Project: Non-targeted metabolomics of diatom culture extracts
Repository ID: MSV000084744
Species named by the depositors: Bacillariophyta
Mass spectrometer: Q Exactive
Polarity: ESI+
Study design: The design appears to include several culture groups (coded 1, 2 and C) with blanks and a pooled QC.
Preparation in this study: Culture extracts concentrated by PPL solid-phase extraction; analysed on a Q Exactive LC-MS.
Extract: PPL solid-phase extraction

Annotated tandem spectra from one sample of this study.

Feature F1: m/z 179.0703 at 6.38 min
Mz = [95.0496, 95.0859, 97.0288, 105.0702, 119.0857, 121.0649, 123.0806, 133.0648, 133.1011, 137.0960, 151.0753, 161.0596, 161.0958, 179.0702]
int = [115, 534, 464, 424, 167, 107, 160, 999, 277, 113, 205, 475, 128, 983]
assignment = ["C6H7O+ (C4H4O2 lost)", "C7H11+ (C3O3 lost)", "C5H5O2+ (C5H6O lost)", "C8H9+ (C2H2O3 lost)", "", "C8H9O+ (C2H2O2 lost)", "", "C9H9O+ (CH2O2 lost)", "", "", "C9H11O2+ (CO lost)", "C10H9O2+ (H2O lost)", "", "precursor"]
Annotation: Composition C10H11O3+; not identified further.

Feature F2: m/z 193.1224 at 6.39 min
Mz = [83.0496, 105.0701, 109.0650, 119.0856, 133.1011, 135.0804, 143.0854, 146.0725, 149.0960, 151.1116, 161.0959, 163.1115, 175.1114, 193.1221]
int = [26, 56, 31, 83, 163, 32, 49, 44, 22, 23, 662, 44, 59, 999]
assignment = ["", "C8H9+ (C4H8O2 lost)", "C7H9O+ (C5H8O lost)", "C9H11+ (C3H6O2 lost)", "", "", "C11H11+ (CH6O2 lost)", "", "", "", "C11H13O+ (CH4O lost)", "C11H15O+ (CH2O lost)", "C12H15O+ (H2O lost)", "precursor"]
Annotation: Composition C12H17O2+; not identified further.

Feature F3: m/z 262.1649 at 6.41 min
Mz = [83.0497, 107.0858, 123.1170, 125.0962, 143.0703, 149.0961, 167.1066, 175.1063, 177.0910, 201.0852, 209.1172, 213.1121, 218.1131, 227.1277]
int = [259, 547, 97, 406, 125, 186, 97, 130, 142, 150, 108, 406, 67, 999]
assignment = ["C5H7O+", "C8H11+", "C9H15+", "C8H13O+", "C7H11O3+", "", "C10H15O2+ (C2H9NO3 lost)", "", "C11H13O2+ (CH11NO3 lost)", "", "C12H17O3+ (2 H2O + NH3 lost)", "C11H17O4+ (CH7NO lost)", "", "C12H19O4+ (H2O + NH3 lost)"]
Annotation: Ion C12H24NO5+, likely [M+NH4]+ of C12H20O5; structure open.

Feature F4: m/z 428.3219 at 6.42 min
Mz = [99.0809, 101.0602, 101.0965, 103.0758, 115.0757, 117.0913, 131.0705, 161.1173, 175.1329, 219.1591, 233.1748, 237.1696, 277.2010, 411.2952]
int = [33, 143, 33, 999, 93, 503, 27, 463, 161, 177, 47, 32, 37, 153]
assignment = ["", "C5H9O2+", "", "C5H11O2+", "C6H11O2+", "C6H13O2+", "", "C8H17O3+", "C9H19O3+", "C11H23O4+", "C12H25O4+", "", "", "C20H43O8+ (NH3 lost)"]
Annotation: Ion C20H46NO8+, likely [M+NH4]+ of C20H42O8; structure open.

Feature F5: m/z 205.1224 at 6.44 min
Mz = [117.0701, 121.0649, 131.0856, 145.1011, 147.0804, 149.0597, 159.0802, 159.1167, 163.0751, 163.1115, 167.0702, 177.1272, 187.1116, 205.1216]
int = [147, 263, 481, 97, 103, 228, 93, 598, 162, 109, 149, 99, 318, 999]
assignment = ["C9H9+ (C4H8O2 lost)", "C8H9O+ (C5H8O lost)", "C10H11+ (C3H6O2 lost)", "", "C10H11O+ (C3H6O lost)", "C9H9O2+ (C4H8 lost)", "C11H11O+ (C2H6O lost)", "C12H15+ (CH2O2 lost)", "C10H11O2+ (C3H6 lost)", "C11H15O+ (C2H2O lost)", "", "C12H17O+ (CO lost)", "C13H15O+ (H2O lost)", "precursor"]
Annotation: Composition C13H17O2+; not identified further.

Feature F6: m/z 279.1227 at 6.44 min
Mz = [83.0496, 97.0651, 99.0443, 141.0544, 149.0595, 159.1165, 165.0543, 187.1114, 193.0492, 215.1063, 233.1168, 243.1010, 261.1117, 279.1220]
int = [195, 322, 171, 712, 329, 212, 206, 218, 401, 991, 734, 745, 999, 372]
assignment = ["C5H7O+", "C6H9O+", "C5H7O2+", "C7H9O3+", "C9H9O2+", "C12H15+", "C9H9O3+", "C13H15O+ (C2H4O4 lost)", "C10H9O4+ (C5H10O lost)", "C14H15O2+ (CH2O2 + H2O lost)", "C14H17O3+ (CH2O2 lost)", "C15H15O3+ (2 H2O lost)", "C15H17O4+ (H2O lost)", "precursor"]
Annotation: Composition C15H19O5+; not identified further.

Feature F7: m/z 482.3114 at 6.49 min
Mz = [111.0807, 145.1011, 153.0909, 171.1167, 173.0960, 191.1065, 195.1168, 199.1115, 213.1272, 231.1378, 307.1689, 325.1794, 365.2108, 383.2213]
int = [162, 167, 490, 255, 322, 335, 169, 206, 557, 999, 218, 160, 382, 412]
assignment = ["C7H11O+", "", "C9H13O2+", "C13H15+", "C12H13O+", "C12H15O2+", "C15H15+", "C14H15O+", "C15H17O+", "C15H19O2+", "", "", "C24H29O3+", "C24H31O4+ (C2H13NO3 lost)"]
Annotation: Ion C26H44NO7+, likely [M+NH4]+ of C26H40O7; structure open.

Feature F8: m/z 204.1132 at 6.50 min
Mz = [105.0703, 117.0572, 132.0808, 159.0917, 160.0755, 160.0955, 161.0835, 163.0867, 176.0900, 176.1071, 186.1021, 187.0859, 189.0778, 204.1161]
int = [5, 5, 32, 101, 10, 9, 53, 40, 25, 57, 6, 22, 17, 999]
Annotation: No annotation.

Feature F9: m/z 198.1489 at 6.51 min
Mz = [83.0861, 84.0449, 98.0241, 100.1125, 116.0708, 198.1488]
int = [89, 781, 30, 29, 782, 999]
assignment = ["C6H11+", "C4H6NO+", "", "", "C5H10NO2+ (C6H10 lost)", "precursor"]
Annotation: Ion C11H20NO2+, likely [M+H]+ of C11H19NO2; structure open.

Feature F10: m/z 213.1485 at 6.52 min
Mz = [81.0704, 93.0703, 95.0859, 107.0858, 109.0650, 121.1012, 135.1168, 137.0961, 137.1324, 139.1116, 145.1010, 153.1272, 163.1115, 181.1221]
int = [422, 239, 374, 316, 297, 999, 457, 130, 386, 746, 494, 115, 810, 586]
assignment = ["C6H9+", "C7H9+", "C7H11+", "C8H11+", "C7H9O+", "", "C10H15+ (C2H6O3 lost)", "C9H13O+ (C3H8O2 lost)", "C10H17+ (C2H4O3 lost)", "C9H15O+ (C3H6O2 lost)", "", "C10H17O+ (C2H4O2 lost)", "C11H15O+ (CH6O2 lost)", "C11H17O2+ (CH4O lost)"]
Annotation: Ion C12H21O3+, likely [M+H]+ of C12H20O3; structure open.

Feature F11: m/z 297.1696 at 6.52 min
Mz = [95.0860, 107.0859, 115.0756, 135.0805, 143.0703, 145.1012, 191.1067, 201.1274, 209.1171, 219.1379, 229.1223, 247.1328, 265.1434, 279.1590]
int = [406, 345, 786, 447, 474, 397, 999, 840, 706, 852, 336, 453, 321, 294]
assignment = ["C7H11+", "C8H11+", "C6H11O2+", "", "C7H11O3+", "", "C12H15O2+", "C14H17O+ (C2H8O4 lost)", "C12H17O3+ (C4H8O2 lost)", "C14H19O2+ (C2H6O3 lost)", "C15H17O2+ (CH8O3 lost)", "C15H19O3+ (CH6O2 lost)", "C15H21O4+ (CH4O lost)", "C16H23O4+ (H2O lost)"]
Annotation: Composition C16H25O5+; not identified further.
Possible structures for C16H24O5 [M+H]+ (probability): COC1=C(C)C2CCC(C)C3CCC4(C)OOC23C(O1)O4 (0.15) | CCC1=CCCC2(O1)OC(C(C)C(=O)OC)C(C)CC2=O (0.07) | COC1CC(=O)C(C)CCC2C(C)C(=O)OC2C2OC12C (0.04) | not listed (0.74)

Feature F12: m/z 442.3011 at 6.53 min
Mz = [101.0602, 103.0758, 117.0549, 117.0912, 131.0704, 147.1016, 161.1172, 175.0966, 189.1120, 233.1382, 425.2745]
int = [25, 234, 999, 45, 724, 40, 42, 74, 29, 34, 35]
assignment = ["", "C5H11O2+", "C5H9O3+", "C6H13O2+", "C6H11O3+", "", "C8H17O3+", "C8H15O4+", "", "", ""]
Annotation: Ion C20H44NO9+, likely [M+NH4]+ of C20H40O9; structure open.

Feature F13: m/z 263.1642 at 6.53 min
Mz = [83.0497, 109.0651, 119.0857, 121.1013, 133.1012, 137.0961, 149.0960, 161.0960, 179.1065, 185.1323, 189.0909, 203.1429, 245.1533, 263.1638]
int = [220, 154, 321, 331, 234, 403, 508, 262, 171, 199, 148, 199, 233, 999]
assignment = ["C5H7O+", "C7H9O+", "C9H11+", "", "", "C9H13O+", "", "C11H13O+", "", "C14H17+ (C2H6O3 lost)", "C12H13O2+ (C4H10O lost)", "C14H19O+ (C2H4O2 lost)", "C16H21O2+ (H2O lost)", "precursor"]
Annotation: Level 3: related to the [M+H]+ ion of Rupestonic acid, C=C(C(=O)O)C1CCC(C)C2CC(=O)C(C)=C2C1, with +CH2 (+14.0157 Da). That gives C16H22O3 ([M+H]+). Treat the relationship as a lead only.

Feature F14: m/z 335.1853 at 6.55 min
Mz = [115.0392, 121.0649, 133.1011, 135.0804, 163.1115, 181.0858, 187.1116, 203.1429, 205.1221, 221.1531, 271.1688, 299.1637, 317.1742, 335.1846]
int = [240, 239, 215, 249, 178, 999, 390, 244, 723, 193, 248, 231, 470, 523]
assignment = ["C5H7O3+", "C8H9O+", "", "", "C11H15O+", "C10H13O3+", "C13H15O+", "C14H19O+", "C13H17O2+", "C14H21O2+", "C18H23O2+ (CH2O2 + H2O lost)", "C19H23O3+ (2 H2O lost)", "C19H25O4+ (H2O lost)", "precursor"]
Annotation: Composition C19H27O5+; not identified further.

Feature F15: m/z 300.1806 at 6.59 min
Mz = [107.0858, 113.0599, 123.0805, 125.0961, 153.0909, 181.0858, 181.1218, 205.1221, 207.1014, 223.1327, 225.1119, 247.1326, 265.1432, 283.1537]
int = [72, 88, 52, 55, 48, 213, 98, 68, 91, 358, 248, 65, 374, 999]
assignment = ["C8H11+", "C6H9O2+", "", "C8H13O+", "C9H13O2+", "C10H13O3+", "C11H17O2+", "C13H17O2+ (C2H9NO3 lost)", "C12H15O3+ (C3H11NO2 lost)", "C13H19O3+ (C2H7NO2 lost)", "C12H17O4+ (C3H9NO lost)", "C15H19O3+ (2 H2O + NH3 lost)", "C15H21O4+ (H2O + NH3 lost)", "C15H23O5+ (NH3 lost)"]
Annotation: Ion C15H26NO5+, likely [M+NH4]+ of C15H22O5; structure open.

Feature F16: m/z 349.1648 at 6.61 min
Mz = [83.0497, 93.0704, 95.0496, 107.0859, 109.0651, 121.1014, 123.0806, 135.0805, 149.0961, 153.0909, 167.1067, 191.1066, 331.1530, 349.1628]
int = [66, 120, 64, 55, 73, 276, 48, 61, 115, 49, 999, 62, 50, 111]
assignment = ["C5H7O+", "C7H9+", "C6H7O+", "C8H11+", "C7H9O+", "", "", "", "", "C9H13O2+", "C10H15O2+", "C12H15O2+", "", "precursor"]
Annotation: Composition C19H25O6+; not identified further.

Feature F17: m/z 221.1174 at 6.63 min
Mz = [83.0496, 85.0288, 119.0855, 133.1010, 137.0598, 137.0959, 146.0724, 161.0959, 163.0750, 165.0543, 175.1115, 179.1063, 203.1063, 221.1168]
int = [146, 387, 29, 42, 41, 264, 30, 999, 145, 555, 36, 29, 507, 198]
assignment = ["C5H7O+", "C4H5O2+", "", "", "C8H9O2+ (C5H8O lost)", "C9H13O+ (C4H4O2 lost)", "", "C11H13O+ (C2H4O2 lost)", "C10H11O2+ (C3H6O lost)", "C9H9O3+ (C4H8 lost)", "", "", "C13H15O2+ (H2O lost)", "precursor"]
Annotation: Composition C13H17O3+; not identified further.

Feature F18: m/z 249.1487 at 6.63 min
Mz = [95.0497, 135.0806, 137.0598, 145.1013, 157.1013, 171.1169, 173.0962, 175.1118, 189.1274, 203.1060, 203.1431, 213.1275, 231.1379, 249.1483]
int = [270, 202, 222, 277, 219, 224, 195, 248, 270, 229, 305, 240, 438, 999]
assignment = ["C6H7O+", "", "C8H9O2+", "", "C12H13+ (C3H8O3 lost)", "C13H15+ (C2H6O3 lost)", "C12H13O+ (C3H8O2 lost)", "C12H15O+ (C3H6O2 lost)", "C13H17O+ (C2H4O2 lost)", "C13H15O2+ (C2H6O lost)", "C14H19O+ (CH2O2 lost)", "C15H17O+ (2 H2O lost)", "C15H19O2+ (H2O lost)", "precursor"]
Annotation: Composition C15H21O3+; not identified further.

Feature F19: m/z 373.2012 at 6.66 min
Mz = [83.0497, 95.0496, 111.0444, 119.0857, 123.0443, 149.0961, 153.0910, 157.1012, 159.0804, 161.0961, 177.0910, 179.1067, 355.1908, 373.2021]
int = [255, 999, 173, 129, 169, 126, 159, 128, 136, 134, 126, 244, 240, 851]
assignment = ["C5H7O+", "C6H7O+", "C6H7O2+", "C9H11+", "C7H7O2+", "", "C9H13O2+", "C12H13+", "C11H11O+", "C11H13O+", "C11H13O2+", "C11H15O2+", "C22H27O4+ (H2O lost)", "precursor"]
Annotation: Composition C22H29O5+; not identified further.

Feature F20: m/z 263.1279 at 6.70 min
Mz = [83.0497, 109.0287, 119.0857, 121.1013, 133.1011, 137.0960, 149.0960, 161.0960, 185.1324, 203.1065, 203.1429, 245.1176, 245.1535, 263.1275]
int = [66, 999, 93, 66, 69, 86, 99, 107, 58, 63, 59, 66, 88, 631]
assignment = ["C5H7O+", "C6H5O2+", "C9H11+", "", "", "C9H13O+", "", "C11H13O+", "C14H17+ (CH2O4 lost)", "C13H15O2+ (C2H4O2 lost)", "", "C15H17O3+ (H2O lost)", "", "precursor"]
Annotation: Composition C15H19O4+; not identified further.

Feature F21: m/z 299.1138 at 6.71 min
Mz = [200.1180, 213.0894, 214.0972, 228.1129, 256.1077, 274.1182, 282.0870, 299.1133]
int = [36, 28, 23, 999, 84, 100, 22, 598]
assignment = ["", "", "", "C13H14N3O+ (C2HNO2 lost)", "C14H14N3O2+ (HNCO lost)", "", "", "precursor"]
Annotation: Ion C15H15N4O3+, likely [M+H]+ of C15H14N4O3; structure open.

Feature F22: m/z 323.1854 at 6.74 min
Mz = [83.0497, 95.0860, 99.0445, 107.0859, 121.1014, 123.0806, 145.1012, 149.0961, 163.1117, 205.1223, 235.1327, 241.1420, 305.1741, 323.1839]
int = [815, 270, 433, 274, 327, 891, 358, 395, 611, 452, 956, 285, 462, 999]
assignment = ["C5H7O+", "C7H11+", "C5H7O2+", "C8H11+", "", "", "", "", "C11H15O+", "C13H17O2+", "C14H19O3+ (C4H8O2 lost)", "", "C18H25O4+ (H2O lost)", "precursor"]
Annotation: Composition C18H27O5+; not identified further.

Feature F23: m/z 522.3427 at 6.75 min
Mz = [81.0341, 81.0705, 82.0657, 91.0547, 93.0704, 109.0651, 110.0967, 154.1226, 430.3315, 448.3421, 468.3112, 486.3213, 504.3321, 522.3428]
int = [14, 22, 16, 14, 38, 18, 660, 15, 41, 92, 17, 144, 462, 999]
assignment = ["", "", "", "", "C7H9+", "", "C7H12N+", "", "C27H44NO3+ (C2H4O4 lost)", "C27H46NO4+ (C2H2O3 lost)", "", "C29H44NO5+ (2 H2O lost)", "C29H46NO6+ (H2O lost)", "precursor"]
Annotation: Composition C29H48NO7+; not identified further.

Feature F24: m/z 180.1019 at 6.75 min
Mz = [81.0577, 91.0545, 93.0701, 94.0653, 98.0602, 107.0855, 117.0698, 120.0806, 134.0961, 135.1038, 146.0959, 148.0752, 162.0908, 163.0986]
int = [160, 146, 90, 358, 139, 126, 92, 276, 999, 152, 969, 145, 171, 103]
assignment = ["", "C7H7+ (C3H7NO2 lost)", "C7H9+ (C3H5NO2 lost)", "C6H8N+ (C4H6O2 lost)", "C5H8NO+ (C5H6O lost)", "C8H11+ (C2H3NO2 lost)", "C9H9+ (CH5NO2 lost)", "C8H10N+ (C2H4O2 lost)", "C9H12N+ (CH2O2 lost)", "C9H13N+•", "", "C9H10NO+ (CH4O lost)", "C10H12NO+ (H2O lost)", "C10H13NO+•"]
Annotation: Ion C10H14NO2+, likely [M+H]+ of C10H13NO2; structure open.

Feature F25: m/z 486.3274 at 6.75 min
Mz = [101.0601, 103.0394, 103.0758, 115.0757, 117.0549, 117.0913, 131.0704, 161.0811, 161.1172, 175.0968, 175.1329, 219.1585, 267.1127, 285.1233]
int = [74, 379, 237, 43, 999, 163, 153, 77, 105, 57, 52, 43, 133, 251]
assignment = ["C5H9O2+", "C4H7O3+", "C5H11O2+", "C6H11O2+", "C5H9O3+", "C6H13O2+", "C6H11O3+", "C7H13O4+", "C8H17O3+", "C8H15O4+", "C9H19O3+", "C11H23O4+", "", ""]
Annotation: Ion C22H48NO10+, likely [M+NH4]+ of C22H44O10; structure open.

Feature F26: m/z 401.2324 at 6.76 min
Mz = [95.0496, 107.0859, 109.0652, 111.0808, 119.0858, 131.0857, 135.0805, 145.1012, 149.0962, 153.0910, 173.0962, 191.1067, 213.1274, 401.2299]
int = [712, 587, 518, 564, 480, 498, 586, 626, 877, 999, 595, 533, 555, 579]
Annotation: Unassigned.

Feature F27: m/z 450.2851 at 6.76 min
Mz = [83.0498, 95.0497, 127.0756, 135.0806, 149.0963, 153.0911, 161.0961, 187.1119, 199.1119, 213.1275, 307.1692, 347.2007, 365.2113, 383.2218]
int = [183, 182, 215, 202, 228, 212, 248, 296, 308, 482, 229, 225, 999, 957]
assignment = ["C5H7O+", "C6H7O+", "C7H11O2+", "", "", "C9H13O2+", "C11H13O+", "C13H15O+", "C14H15O+", "C15H17O+", "", "C24H27O2+", "C24H29O3+ (CH11NO3 lost)", "C24H31O4+ (CH9NO2 lost)"]
Annotation: Ion C25H40NO6+, likely [M+NH4]+ of C25H36O6; structure open.

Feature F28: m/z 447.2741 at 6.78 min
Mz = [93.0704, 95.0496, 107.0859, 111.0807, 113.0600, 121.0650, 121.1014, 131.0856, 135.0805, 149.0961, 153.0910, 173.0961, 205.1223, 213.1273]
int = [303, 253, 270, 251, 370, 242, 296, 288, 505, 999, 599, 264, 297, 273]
assignment = ["C7H9+", "C6H7O+", "C8H11+", "C7H11O+", "C6H9O2+", "C8H9O+", "", "C10H11+", "", "", "C9H13O2+", "C12H13O+", "C13H17O2+", "C15H17O+"]
Annotation: Composition C26H39O6+; not identified further.

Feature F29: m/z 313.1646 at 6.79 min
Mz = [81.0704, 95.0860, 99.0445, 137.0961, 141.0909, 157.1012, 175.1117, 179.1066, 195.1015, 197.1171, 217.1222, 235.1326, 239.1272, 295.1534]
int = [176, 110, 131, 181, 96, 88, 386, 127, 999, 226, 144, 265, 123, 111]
assignment = ["C6H9+", "C7H11+", "C5H7O2+", "C9H13O+", "C8H13O2+", "C12H13+", "C12H15O+", "C11H15O2+", "C11H15O3+", "C11H17O3+", "C14H17O2+ (C2H8O4 lost)", "C14H19O3+ (C2H6O3 lost)", "C13H19O4+ (C3H6O2 lost)", "C16H23O5+ (H2O lost)"]
Annotation: Ion C16H25O6+, likely [M+H]+ of C16H24O6; structure open.

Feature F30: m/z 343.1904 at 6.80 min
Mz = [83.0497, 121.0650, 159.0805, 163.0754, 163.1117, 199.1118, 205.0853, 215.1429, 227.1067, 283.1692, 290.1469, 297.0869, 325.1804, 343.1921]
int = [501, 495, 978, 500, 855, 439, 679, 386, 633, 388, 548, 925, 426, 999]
assignment = ["C5H7O+", "C8H9O+", "C11H11O+", "C10H11O2+", "C11H15O+", "C14H15O+", "C12H13O3+", "C15H19O+", "C15H15O2+", "C19H23O2+ (C2H4O2 lost)", "", "", "C21H25O3+ (H2O lost)", "precursor"]
Annotation: Composition C21H27O4+; not identified further.
